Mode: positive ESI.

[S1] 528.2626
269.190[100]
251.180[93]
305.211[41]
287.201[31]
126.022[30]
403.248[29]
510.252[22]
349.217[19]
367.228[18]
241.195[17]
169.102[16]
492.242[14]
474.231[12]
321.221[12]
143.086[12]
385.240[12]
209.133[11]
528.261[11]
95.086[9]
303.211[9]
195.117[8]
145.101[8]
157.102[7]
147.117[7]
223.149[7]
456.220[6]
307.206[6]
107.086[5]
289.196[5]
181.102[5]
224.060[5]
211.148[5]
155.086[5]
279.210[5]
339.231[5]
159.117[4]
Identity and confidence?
The ion is C26H42NO8S+. Another ion of the same compound would help confirm this. Observed at 4.2 min.
Assigned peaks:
  95.086 = C7H11+
  107.086 = C8H11+
  126.022 = C2H8NO3S+
  143.086 = C11H11+
  145.101 = C11H13+
  147.117 = C11H15+
  155.086 = C12H11+
  157.102 = C12H13+
  159.117 = C12H15+
  169.102 = C13H13+
  181.102 = C14H13+
  195.117 = C15H15+
  209.133 = C16H17+
  211.148 = C16H19+
  223.149 = C17H19+
  224.060 = C7H14NO5S+
  241.195 = C18H25+
  251.180 = C19H23+
  269.190 = C19H25O+
  287.201 = C19H27O2+
  289.196 = C22H25+
  303.211 = C23H27+
  305.211 = C19H29O3+
  349.217 = C24H29O2+
  367.228 = C24H31O3+
  403.248 = C24H35O5+
  456.220 = C26H34NO4S+ loss of H8O4
  474.231 = C26H36NO5S+ loss of 3 H2O
  492.242 = C26H38NO6S+ loss of 2 H2O
  510.252 = C26H40NO7S+ loss of H2O
  528.261 = C26H42NO8S+ precursor

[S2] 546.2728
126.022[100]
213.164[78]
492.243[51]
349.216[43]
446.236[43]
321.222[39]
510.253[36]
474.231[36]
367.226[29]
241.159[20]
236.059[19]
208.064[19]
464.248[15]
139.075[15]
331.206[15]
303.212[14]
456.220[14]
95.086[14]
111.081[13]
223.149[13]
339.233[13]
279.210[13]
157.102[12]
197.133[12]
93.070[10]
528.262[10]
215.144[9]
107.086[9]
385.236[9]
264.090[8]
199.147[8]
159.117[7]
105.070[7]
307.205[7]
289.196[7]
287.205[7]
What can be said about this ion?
Likely formula C26H43NO9S ([M+H]+, ion C26H44NO9S+). Observed at 4.2 min.
Assigned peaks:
  93.070 = C7H9+
  95.086 = C7H11+
  105.070 = C8H9+
  107.086 = C8H11+
  111.081 = C7H11O+
  126.022 = C2H8NO3S+
  139.075 = C8H11O2+
  157.102 = C12H13+
  159.117 = C12H15+
  197.133 = C15H17+
  208.064 = C7H14NO4S+
  213.164 = C16H21+
  215.144 = C15H19O+
  223.149 = C17H19+
  236.059 = C8H14NO5S+
  241.159 = C17H21O+
  264.090 = C10H18NO5S+
  287.205 = C16H31O2S+
  289.196 = C22H25+
  303.212 = C23H27+
  321.222 = C23H29O+
  331.206 = C24H27O+
  339.233 = C23H31O2+
  349.216 = C24H29O2+
  446.236 = C25H36NO4S+
  456.220 = C23H36O7S+•
  464.248 = C25H38NO5S+ loss of CH6O4
  474.231 = C26H36NO5S+ loss of H8O4
  492.243 = C26H38NO6S+ loss of 3 H2O
  510.253 = C26H40NO7S+ loss of 2 H2O

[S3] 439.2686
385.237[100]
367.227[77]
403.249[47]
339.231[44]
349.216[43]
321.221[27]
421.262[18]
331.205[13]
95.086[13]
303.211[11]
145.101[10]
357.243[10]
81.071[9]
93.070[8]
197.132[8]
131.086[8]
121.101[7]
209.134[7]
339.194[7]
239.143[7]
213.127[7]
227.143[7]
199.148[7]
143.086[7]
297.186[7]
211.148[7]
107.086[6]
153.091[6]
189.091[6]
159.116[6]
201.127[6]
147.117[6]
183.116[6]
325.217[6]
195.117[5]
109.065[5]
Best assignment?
Likely formula C24H38O7 ([M+H]+, ion C24H39O7+). Class: Steroids and steroid derivatives. Observed at 4.2 min.
Assigned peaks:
  81.071 = C6H9+
  93.070 = C7H9+
  95.086 = C7H11+
  107.086 = C8H11+
  109.065 = C7H9O+
  131.086 = C10H11+
  143.086 = C11H11+
  145.101 = C11H13+
  147.117 = C11H15+
  153.091 = C9H13O2+
  159.116 = C12H15+
  183.116 = C14H15+
  189.091 = C12H13O2+
  195.117 = C15H15+
  201.127 = C14H17O+
  211.148 = C16H19+
  227.143 = C16H19O+
  239.143 = C17H19O+
  303.211 = C23H27+
  321.221 = C23H29O+
  325.217 = C22H29O2+
  357.243 = C23H33O3+ loss of CH6O4
  367.227 = C24H31O3+ loss of H8O4
  385.237 = C24H33O4+ loss of 3 H2O
  403.249 = C24H35O5+ loss of 2 H2O

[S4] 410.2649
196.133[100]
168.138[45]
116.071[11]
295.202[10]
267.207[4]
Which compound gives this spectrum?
Likely formula C21H35N3O5 ([M+H]+, ion C21H36N3O5+). Class: Carboxylic acids and derivatives. Observed at 4.4 min.
Assigned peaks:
  116.071 = C5H10NO2+
  168.138 = C10H18NO+
  196.133 = C11H18NO2+
  295.202 = C16H27N2O3+

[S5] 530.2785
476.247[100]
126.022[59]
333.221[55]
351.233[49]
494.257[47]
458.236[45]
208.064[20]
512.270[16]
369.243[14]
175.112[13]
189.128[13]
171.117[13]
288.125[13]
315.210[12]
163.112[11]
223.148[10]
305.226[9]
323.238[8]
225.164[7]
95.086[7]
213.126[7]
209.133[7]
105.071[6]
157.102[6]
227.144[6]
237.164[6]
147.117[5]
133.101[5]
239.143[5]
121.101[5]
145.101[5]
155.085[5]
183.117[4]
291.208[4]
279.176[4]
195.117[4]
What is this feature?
Likely formula C26H43NO8S ([M+H]+, ion C26H44NO8S+). Class: Steroids and steroid derivatives. Observed at 4.5 min.
Assigned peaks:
  95.086 = C7H11+
  105.071 = C8H9+
  126.022 = C2H8NO3S+
  133.101 = C10H13+
  145.101 = C11H13+
  147.117 = C11H15+
  155.085 = C12H11+
  157.102 = C12H13+
  163.112 = C11H15O+
  171.117 = C13H15+
  175.112 = C12H15O+
  183.117 = C14H15+
  189.128 = C13H17O+
  195.117 = C15H15+
  208.064 = C7H14NO4S+
  209.133 = C16H17+
  223.148 = C17H19+
  225.164 = C17H21+
  227.144 = C16H19O+
  237.164 = C18H21+
  239.143 = C17H19O+
  279.176 = C20H23O+
  288.125 = C16H18NO4+
  305.226 = C23H29+
  323.238 = C23H31O+
  333.221 = C24H29O+
  351.233 = C24H31O2+
  369.243 = C24H33O3+
  458.236 = C26H36NO4S+ loss of H8O4
  476.247 = C26H38NO5S+ loss of 3 H2O
  494.257 = C26H40NO6S+ loss of 2 H2O
  512.270 = C26H42NO7S+ loss of H2O
Ranked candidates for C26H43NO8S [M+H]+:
  CC(C=CC(=O)NCCS(=O)(=O)O)C1CCC2C3C(O)C(O)C4CC(O)CCC4(C)C3CC(O)C12C: 27%
  CC(C=CC(=O)NCCS(=O)(=O)O)C1CCC2C3C(O)C(O)C4CC(O)C(O)CC4(C)C3CCC12C (in silico): 3%
  none of these: 70%

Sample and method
Source: Mus musculus
Instrument: Q Exactive
Material: feces
Health: healthy
Method: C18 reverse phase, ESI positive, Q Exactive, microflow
Treatment: iron-supplemented diet (0.6% Fe)
Diet phase: returned to normal diet
Time: day 8
Extract: methanol-water (4:1)
Dataset: 09182020 Mouse diet study microflow
Tags: feeding study, iron overload, iron deficiency, metals, iron
